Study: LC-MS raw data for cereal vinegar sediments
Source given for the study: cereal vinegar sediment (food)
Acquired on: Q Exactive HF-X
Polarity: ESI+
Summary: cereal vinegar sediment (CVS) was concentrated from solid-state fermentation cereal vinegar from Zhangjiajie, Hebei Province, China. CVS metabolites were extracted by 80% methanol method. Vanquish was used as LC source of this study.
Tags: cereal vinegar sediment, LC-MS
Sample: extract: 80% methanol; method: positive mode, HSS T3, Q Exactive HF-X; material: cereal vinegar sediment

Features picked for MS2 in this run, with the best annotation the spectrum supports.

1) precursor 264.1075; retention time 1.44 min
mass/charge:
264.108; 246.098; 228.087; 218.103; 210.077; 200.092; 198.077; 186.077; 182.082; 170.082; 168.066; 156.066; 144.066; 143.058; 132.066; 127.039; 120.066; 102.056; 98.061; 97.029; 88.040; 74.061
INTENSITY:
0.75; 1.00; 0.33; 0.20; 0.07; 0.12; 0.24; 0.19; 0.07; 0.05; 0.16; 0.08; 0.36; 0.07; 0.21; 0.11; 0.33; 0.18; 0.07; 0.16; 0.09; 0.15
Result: Ion formula C10H18NO7+; adduct and structure open. (p = 1.00).
Annotated peaks: 74.061: C3H8NO+; 88.040: C3H6NO2+; 97.029: C5H5O2+; 98.061: C5H8NO+; 102.056: C4H8NO2+; 120.066: C4H10NO3+; 127.039: C6H7O3+; 132.066: C5H10NO3+; 144.066: C6H10NO3+; 156.066: C7H10NO3+; 168.066: C8H10NO3+ loss of C2H8O4; 170.082: C8H12NO3+ loss of C2H6O4; 182.082: C9H12NO3+ loss of CH6O4; 186.077: C8H12NO4+ loss of C2H6O3; 198.077: C9H12NO4+ loss of CH6O3; 200.092: C9H14NO4+ loss of CH2O2 + H2O; 210.077: C10H12NO4+ loss of 3 H2O; 218.103: C9H16NO5+ loss of CH2O2; 228.087: C10H14NO5+ loss of 2 H2O; 246.098: C10H16NO6+ loss of H2O; 264.108: C10H18NO7+ (precursor)

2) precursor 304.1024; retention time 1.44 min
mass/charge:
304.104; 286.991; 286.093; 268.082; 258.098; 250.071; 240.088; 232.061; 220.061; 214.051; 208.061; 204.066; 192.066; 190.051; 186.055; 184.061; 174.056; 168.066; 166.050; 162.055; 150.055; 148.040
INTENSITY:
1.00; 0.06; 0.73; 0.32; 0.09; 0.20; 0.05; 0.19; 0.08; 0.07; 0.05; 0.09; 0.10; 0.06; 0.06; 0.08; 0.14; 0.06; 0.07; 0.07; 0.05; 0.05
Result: Ion formula C12H18NO8+; adduct and structure open. (p = 1.00).
Annotated peaks: 148.040: C8H6NO2+; 150.055: C8H8NO2+; 162.055: C9H8NO2+; 166.050: C8H8NO3+; 168.066: C8H10NO3+; 174.056: C10H8NO2+; 184.061: C8H10NO4+; 186.055: C11H8NO2+; 190.051: C10H8NO3+; 192.066: C10H10NO3+; 204.066: C11H10NO3+; 208.061: C10H10NO4+ loss of C2H8O4; 214.051: C12H8NO3+ loss of H10O5; 220.061: C11H10NO4+ loss of CH8O4; 232.061: C12H10NO4+ loss of H8O4; 240.088: C11H14NO5+ loss of CH2O2 + H2O; 250.071: C12H12NO5+ loss of 3 H2O; 258.098: C11H16NO6+ loss of CH2O2; 268.082: C12H14NO6+ loss of 2 H2O; 286.093: C12H16NO7+ loss of H2O; 304.104: C12H18NO8+ (precursor)

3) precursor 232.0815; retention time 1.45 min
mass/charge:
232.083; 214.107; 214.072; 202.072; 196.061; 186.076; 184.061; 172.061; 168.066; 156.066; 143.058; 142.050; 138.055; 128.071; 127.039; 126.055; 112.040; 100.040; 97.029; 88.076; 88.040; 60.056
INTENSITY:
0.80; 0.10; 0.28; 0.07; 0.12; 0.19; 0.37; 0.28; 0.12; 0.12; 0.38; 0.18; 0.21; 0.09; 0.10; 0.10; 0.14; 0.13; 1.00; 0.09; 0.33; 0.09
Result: Ion formula C9H14NO6+; adduct and structure open. (p = 1.00).
Annotated peaks: 88.040: C3H6NO2+; 88.076: C4H10NO+; 97.029: C5H5O2+; 100.040: C4H6NO2+; 112.040: C5H6NO2+; 126.055: C6H8NO2+; 127.039: C6H7O3+; 128.071: C6H10NO2+; 138.055: C7H8NO2+ loss of C2H6O4; 142.050: C6H8NO3+ loss of C3H6O3; 156.066: C7H10NO3+ loss of C2H4O3; 168.066: C8H10NO3+ loss of CH2O2 + H2O; 172.061: C7H10NO4+ loss of C2H4O2; 184.061: C8H10NO4+ loss of CH4O2; 186.076: C8H12NO4+ loss of CH2O2; 196.061: C9H10NO4+ loss of 2 H2O; 202.072: C8H12NO5+ loss of CH2O; 214.072: C9H12NO5+ loss of H2O; 232.083: C9H14NO6+ (precursor)

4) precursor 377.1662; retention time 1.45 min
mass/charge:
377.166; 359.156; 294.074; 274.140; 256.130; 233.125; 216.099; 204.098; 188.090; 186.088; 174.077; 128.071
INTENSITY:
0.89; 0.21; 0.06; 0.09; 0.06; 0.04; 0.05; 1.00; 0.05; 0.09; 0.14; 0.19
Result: Ion C14H25N4O8+, likely [M+H]+ of C14H24N4O8; structure open. (p = 0.91).
Annotated peaks: 128.071: C6H10NO2+; 174.077: C7H12NO4+; 186.088: C7H12N3O3+; 204.098: C7H14N3O4+; 216.099: C8H14N3O4+; 233.125: C8H17N4O4+; 256.130: C11H18N3O4+; 274.140: C11H20N3O5+; 377.166: C14H25N4O8+ (precursor)

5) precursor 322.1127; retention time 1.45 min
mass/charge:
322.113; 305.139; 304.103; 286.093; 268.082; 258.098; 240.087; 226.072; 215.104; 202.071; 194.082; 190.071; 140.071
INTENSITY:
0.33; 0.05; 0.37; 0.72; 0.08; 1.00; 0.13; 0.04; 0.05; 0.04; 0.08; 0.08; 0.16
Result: Ion formula C12H20NO9+; adduct and structure open. (p = 1.00).
Annotated peaks: 140.071: C7H10NO2+; 190.071: C7H12NO5+; 194.082: C10H12NO3+; 202.071: C8H12NO5+; 226.072: C10H12NO5+ loss of C2H8O4; 240.087: C11H14NO5+ loss of CH6O4; 258.098: C11H16NO6+ loss of CH2O2 + H2O; 268.082: C12H14NO6+ loss of 3 H2O; 286.093: C12H16NO7+ loss of 2 H2O; 304.103: C12H18NO8+ loss of H2O; 322.113: C12H20NO9+ (precursor)

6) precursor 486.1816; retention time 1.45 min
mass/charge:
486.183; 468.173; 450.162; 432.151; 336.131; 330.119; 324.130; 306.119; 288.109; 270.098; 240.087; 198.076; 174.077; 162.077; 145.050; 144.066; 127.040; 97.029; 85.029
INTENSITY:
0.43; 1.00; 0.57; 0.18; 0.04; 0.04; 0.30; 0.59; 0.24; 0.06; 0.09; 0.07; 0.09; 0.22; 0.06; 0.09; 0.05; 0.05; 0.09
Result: Ion formula C18H32NO14+; adduct and structure open. (p = 0.99).
Annotated peaks: 85.029: C4H5O2+; 97.029: C5H5O2+; 127.040: C6H7O3+; 144.066: C6H10NO3+; 145.050: C6H9O4+; 162.077: C6H12NO4+; 174.077: C7H12NO4+; 198.076: C9H12NO4+; 240.087: C11H14NO5+; 288.109: C12H18NO7+; 306.119: C12H20NO8+; 324.130: C12H22NO9+; 336.131: C13H22NO9+; 432.151: C18H26NO11+ loss of 3 H2O; 450.162: C18H28NO12+ loss of 2 H2O; 468.173: C18H30NO13+ loss of H2O; 486.183: C18H32NO14+ (precursor)

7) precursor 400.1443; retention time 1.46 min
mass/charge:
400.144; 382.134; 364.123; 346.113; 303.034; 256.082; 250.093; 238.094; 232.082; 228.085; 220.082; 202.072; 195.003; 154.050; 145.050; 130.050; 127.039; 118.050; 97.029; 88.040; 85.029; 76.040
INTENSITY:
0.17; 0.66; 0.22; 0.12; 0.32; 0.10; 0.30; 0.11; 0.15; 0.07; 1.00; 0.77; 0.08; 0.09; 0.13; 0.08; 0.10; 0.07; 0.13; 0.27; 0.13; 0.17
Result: Ion C14H26NO12+, likely [M+H]+ of C14H25NO12; structure open. (p = 0.98).
Annotated peaks: 76.040: C2H6NO2+; 85.029: C4H5O2+; 88.040: C3H6NO2+; 97.029: C5H5O2+; 118.050: C4H8NO3+; 127.039: C6H7O3+; 130.050: C5H8NO3+; 145.050: C6H9O4+; 154.050: C7H8NO3+; 202.072: C8H12NO5+; 220.082: C8H14NO6+; 232.082: C9H14NO6+; 238.094: C8H16NO7+; 250.093: C9H16NO7+; 256.082: C11H14NO6+; 400.144: C14H26NO12+ (precursor)

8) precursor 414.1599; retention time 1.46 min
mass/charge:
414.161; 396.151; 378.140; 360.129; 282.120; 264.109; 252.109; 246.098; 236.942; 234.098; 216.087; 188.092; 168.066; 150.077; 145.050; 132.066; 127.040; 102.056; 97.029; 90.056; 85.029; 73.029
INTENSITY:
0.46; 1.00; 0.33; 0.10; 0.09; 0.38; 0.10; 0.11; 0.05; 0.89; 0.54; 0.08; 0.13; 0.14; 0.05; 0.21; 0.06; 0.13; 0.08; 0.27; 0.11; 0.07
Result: Ion C15H28NO12+, likely [M+H]+ of C15H27NO12; structure open. (p = 0.97).
Annotated peaks: 73.029: C3H5O2+; 85.029: C4H5O2+; 90.056: C3H8NO2+; 97.029: C5H5O2+; 102.056: C4H8NO2+; 127.040: C6H7O3+; 132.066: C5H10NO3+; 145.050: C6H9O4+; 150.077: C5H12NO4+; 168.066: C8H10NO3+; 188.092: C8H14NO4+; 216.087: C9H14NO5+; 234.098: C9H16NO6+; 246.098: C10H16NO6+; 252.109: C9H18NO7+; 264.109: C10H18NO7+; 282.120: C10H20NO8+; 378.140: C15H24NO10+ loss of 2 H2O; 396.151: C15H26NO11+ loss of H2O; 414.161: C15H28NO12+ (precursor)

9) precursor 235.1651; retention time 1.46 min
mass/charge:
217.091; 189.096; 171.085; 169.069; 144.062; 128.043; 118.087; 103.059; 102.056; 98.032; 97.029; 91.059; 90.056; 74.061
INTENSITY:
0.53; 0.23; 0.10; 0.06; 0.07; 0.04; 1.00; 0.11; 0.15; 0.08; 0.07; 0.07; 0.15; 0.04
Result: Ion formula C10H23N2O4+; adduct and structure open. (p = 0.97).
Annotated peaks: 74.061: C3H8NO+; 90.056: C3H8NO2+; 97.029: C5H5O2+; 102.056: C4H8NO2+; 118.087: C5H12NO2+

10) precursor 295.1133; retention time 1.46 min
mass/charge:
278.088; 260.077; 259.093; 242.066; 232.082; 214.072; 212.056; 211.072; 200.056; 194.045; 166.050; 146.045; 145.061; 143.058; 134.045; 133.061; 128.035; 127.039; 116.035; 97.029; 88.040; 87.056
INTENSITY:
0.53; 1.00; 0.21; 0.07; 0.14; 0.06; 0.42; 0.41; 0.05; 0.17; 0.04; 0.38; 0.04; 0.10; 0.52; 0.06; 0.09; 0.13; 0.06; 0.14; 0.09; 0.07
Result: Ion C10H19N2O8+, likely [M+H]+ of C10H18N2O8; structure open. Likely class: Carboxylic acids and derivatives. (p = 0.97).
Annotated peaks: 87.056: C3H7N2O+; 88.040: C3H6NO2+; 97.029: C5H5O2+; 116.035: C4H6NO3+; 127.039: C6H7O3+; 128.035: C5H6NO3+; 133.061: C4H9N2O3+; 134.045: C4H8NO4+; 145.061: C5H9N2O3+; 146.045: C5H8NO4+; 166.050: C8H8NO3+; 194.045: C9H8NO4+; 200.056: C8H10NO5+ loss of C2H9NO3; 211.072: C9H11N2O4+ loss of CH8O4; 212.056: C9H10NO5+ loss of CH9NO3; 214.072: C9H12NO5+ loss of CH7NO3; 232.082: C9H14NO6+ loss of CH5NO2; 242.066: C10H12NO6+ loss of 2 H2O + NH3; 259.093: C10H15N2O6+ loss of 2 H2O; 260.077: C10H14NO7+ loss of H2O + NH3; 278.088: C10H16NO8+ loss of NH3
Chance of each structure for C10H18N2O8 [M+H]+: Fructose-asparagine, NC(=O)CC(NCC(=O)C(O)C(O)C(O)CO)C(=O)O 11%; other 89%

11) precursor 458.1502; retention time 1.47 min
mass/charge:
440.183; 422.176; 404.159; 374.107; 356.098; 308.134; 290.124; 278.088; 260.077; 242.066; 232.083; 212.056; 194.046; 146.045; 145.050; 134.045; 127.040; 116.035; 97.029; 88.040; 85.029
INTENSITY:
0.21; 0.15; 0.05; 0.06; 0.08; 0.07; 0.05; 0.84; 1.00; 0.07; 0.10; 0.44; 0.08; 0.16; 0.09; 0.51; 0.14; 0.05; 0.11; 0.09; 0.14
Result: Ion C16H28NO14+, likely [M+H]+ of C16H27NO14; structure open. (p = 1.00).
Annotated peaks: 85.029: C4H5O2+; 88.040: C3H6NO2+; 97.029: C5H5O2+; 116.035: C4H6NO3+; 127.040: C6H7O3+; 134.045: C4H8NO4+; 145.050: C6H9O4+; 146.045: C5H8NO4+; 194.046: C9H8NO4+; 212.056: C9H10NO5+; 232.083: C9H14NO6+; 242.066: C10H12NO6+; 260.077: C10H14NO7+; 278.088: C10H16NO8+; 290.124: C12H20NO7+; 356.098: C15H18NO9+

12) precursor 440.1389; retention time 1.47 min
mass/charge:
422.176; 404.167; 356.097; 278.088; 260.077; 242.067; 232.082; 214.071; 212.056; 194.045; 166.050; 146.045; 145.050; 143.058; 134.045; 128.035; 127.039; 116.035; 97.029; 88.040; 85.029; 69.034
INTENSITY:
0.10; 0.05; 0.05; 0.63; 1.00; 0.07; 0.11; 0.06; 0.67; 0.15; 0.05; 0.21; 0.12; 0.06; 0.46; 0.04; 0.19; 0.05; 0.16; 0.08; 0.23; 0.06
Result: Ion formula C16H26NO13+; adduct and structure open. This ion alone may not settle the call. (p = 0.90).
Annotated peaks: 69.034: C4H5O+; 85.029: C4H5O2+; 88.040: C3H6NO2+; 97.029: C5H5O2+; 116.035: C4H6NO3+; 127.039: C6H7O3+; 128.035: C5H6NO3+; 134.045: C4H8NO4+; 145.050: C6H9O4+; 146.045: C5H8NO4+; 166.050: C8H8NO3+; 194.045: C9H8NO4+; 212.056: C9H10NO5+; 214.071: C9H12NO5+; 232.082: C9H14NO6+; 242.067: C10H12NO6+; 260.077: C10H14NO7+; 278.088: C10H16NO8+

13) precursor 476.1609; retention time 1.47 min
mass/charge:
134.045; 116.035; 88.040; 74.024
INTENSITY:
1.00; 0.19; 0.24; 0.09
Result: Ion formula C16H30NO15+; adduct and structure open. This ion alone may not settle the call. (p = 0.94).
Annotated peaks: 74.024: C2H4NO2+; 88.040: C3H6NO2+; 116.035: C4H6NO3+; 134.045: C4H8NO4+

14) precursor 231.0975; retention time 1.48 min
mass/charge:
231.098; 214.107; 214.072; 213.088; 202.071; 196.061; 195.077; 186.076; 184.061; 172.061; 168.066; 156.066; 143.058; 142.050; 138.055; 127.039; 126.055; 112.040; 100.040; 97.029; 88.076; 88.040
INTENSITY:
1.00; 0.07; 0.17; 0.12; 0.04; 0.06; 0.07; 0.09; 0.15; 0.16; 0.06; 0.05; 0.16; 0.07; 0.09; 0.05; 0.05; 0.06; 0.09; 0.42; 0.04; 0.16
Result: Ion formula C9H15N2O5+; adduct and structure open. (p = 0.99).
Annotated peaks: 88.040: C3H6NO2+; 88.076: C4H10NO+; 97.029: C5H5O2+; 100.040: C4H6NO2+; 112.040: C5H6NO2+; 126.055: C6H8NO2+; 127.039: C6H7O3+; 138.055: C7H8NO2+ loss of C2H7NO3; 142.050: C6H8NO3+ loss of C3H7NO2; 156.066: C7H10NO3+ loss of C2H5NO2; 168.066: C8H10NO3+ loss of CH5NO2; 172.061: C7H10NO4+ loss of C2H5NO; 184.061: C8H10NO4+ loss of CH5NO; 186.076: C8H12NO4+ loss of CH3NO; 195.077: C9H11N2O3+ loss of 2 H2O; 196.061: C9H10NO4+ loss of H2O + NH3; 202.071: C8H12NO5+ loss of CH3N; 213.088: C9H13N2O4+ loss of H2O; 214.072: C9H12NO5+ loss of NH3; 231.098: C9H15N2O5+ (precursor)

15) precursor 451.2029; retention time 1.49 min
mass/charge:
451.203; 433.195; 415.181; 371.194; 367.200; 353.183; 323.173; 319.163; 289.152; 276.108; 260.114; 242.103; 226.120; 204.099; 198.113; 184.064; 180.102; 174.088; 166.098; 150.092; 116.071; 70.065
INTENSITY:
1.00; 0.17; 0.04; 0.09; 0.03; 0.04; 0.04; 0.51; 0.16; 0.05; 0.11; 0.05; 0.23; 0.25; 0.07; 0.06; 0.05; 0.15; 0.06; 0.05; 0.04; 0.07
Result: Ion C17H31N4O10+, likely [M+H]+ of C17H30N4O10; structure open. (p = 0.87).
Annotated peaks: 70.065: C4H8N+; 116.071: C5H10NO2+; 150.092: C9H12NO+; 166.098: C8H12N3O+; 174.088: C6H12N3O3+; 180.102: C10H14NO2+; 184.064: C11H8N2O+•; 198.113: C10H16NO3+; 204.099: C7H14N3O4+; 226.120: C10H16N3O3+; 242.103: C11H16NO5+; 260.114: C11H18NO6+; 276.108: C11H18NO7+; 289.152: C11H21N4O5+; 319.163: C12H23N4O6+; 323.173: C15H23N4O4+; 433.195: C17H29N4O9+ loss of H2O; 451.203: C17H31N4O10+ (precursor)

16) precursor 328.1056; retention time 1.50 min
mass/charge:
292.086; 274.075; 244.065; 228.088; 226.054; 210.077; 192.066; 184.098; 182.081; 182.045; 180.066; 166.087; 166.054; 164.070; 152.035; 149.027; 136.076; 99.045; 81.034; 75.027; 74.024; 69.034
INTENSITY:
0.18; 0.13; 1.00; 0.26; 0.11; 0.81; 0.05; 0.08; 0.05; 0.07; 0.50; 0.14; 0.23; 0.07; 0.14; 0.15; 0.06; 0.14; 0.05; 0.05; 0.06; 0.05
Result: Ion C11H22NO8S+, likely [M+H]+ of C11H21NO8S; structure open. Likely class: Carboxylic acids and derivatives. (p = 0.92).
Annotated peaks: 69.034: C4H5O+; 74.024: C2H4NO2+; 75.027: C3H7S+; 81.034: C5H5O+; 99.045: C5H7O2+; 136.076: C8H10NO+; 149.027: C5H9O3S+; 152.035: C7H6NO3+; 164.070: C9H10NO2+; 166.054: C5H12NO3S+; 166.087: C9H12NO2+; 180.066: C9H10NO3+; 182.045: C8H8NO4+; 182.081: C9H12NO3+; 184.098: C9H14NO3+; 192.066: C10H10NO3+; 210.077: C10H12NO4+; 226.054: C10H12NO3S+; 228.088: C10H14NO5+; 244.065: C10H14NO4S+ loss of CH8O4; 274.075: C11H16NO5S+ loss of 3 H2O; 292.086: C11H18NO6S+ loss of 2 H2O
Chance of each structure for C11H21NO8S [M+H]+: CS(=O)CCC(NCC(=O)C(O)C(O)C(O)CO)C(=O)O (in silico) 13%; other 87%

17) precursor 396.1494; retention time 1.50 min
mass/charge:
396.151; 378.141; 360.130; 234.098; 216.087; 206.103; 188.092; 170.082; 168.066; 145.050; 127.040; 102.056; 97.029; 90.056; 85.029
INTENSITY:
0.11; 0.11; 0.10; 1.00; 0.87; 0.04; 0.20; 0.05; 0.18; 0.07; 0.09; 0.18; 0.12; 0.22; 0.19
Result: Ion formula C15H26NO11+; adduct and structure open. (p = 1.00).
Annotated peaks: 85.029: C4H5O2+; 90.056: C3H8NO2+; 97.029: C5H5O2+; 102.056: C4H8NO2+; 127.040: C6H7O3+; 145.050: C6H9O4+; 168.066: C8H10NO3+; 170.082: C8H12NO3+; 188.092: C8H14NO4+; 206.103: C8H16NO5+; 216.087: C9H14NO5+; 234.098: C9H16NO6+; 360.130: C15H22NO9+ loss of 2 H2O; 378.141: C15H24NO10+ loss of H2O; 396.151: C15H26NO11+ (precursor)

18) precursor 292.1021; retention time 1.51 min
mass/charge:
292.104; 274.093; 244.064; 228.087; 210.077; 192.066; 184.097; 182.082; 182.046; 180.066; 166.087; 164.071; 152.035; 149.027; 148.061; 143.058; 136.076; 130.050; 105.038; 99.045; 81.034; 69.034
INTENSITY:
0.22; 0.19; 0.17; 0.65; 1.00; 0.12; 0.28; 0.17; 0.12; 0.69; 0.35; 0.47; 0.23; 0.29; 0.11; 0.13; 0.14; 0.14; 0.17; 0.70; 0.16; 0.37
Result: Ion formula C11H18NO8+; adduct and structure open. Likely class: Carboxylic acids and derivatives. (p = 0.93).
Annotated peaks: 69.034: C4H5O+; 81.034: C5H5O+; 99.045: C5H7O2+; 130.050: C5H8NO3+; 136.076: C8H10NO+; 148.061: C5H10NO4+; 152.035: C7H6NO3+; 164.071: C9H10NO2+; 166.087: C9H12NO2+; 180.066: C9H10NO3+; 182.046: C8H8NO4+; 182.082: C9H12NO3+; 184.097: C9H14NO3+; 192.066: C10H10NO3+; 210.077: C10H12NO4+ loss of CH6O4; 228.087: C10H14NO5+ loss of CH2O2 + H2O; 274.093: C11H16NO7+ loss of H2O; 292.104: C11H18NO8+ (precursor)

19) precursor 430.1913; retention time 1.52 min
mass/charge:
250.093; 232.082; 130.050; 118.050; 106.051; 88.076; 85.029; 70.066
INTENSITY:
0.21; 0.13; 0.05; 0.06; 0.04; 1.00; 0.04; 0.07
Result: Tentative composition C16H32NO12+. (p = 0.57).
Annotated peaks: 70.066: C4H8N+; 85.029: C4H5O2+; 88.076: C4H10NO+; 106.051: C3H8NO3+; 118.050: C4H8NO3+; 130.050: C5H8NO3+; 232.082: C9H14NO6+; 250.093: C9H16NO7+

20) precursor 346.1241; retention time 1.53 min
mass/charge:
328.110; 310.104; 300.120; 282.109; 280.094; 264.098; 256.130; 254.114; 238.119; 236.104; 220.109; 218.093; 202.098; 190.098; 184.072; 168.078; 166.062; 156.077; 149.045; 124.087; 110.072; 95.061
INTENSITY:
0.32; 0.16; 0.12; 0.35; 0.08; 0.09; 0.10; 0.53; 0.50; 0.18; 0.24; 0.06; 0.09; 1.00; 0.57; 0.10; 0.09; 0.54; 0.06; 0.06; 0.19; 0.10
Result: Ion C13H20N3O8+; neutral C13H19N3O8, RDBE 6; structure open.
Annotated peaks: 95.061: C5H7N2+; 110.072: C5H8N3+; 124.087: C6H10N3+; 149.045: C5H9O5+; 156.077: C6H10N3O2+; 166.062: C7H8N3O2+; 168.078: C7H10N3O2+; 184.072: C7H10N3O3+; 190.098: C10H12N3O+; 202.098: C11H12N3O+; 218.093: C11H12N3O2+; 220.109: C11H14N3O2+; 236.104: C11H14N3O3+; 238.119: C11H16N3O3+; 254.114: C11H16N3O4+ loss of C2H4O4; 256.130: C11H18N3O4+ loss of C2H2O4; 264.098: C12H14N3O4+ loss of CH6O4; 280.094: C12H14N3O5+ loss of CH6O3; 282.109: C12H16N3O5+ loss of CH2O2 + H2O; 300.120: C12H18N3O6+ loss of CH2O2; 310.104: C13H16N3O6+ loss of 2 H2O
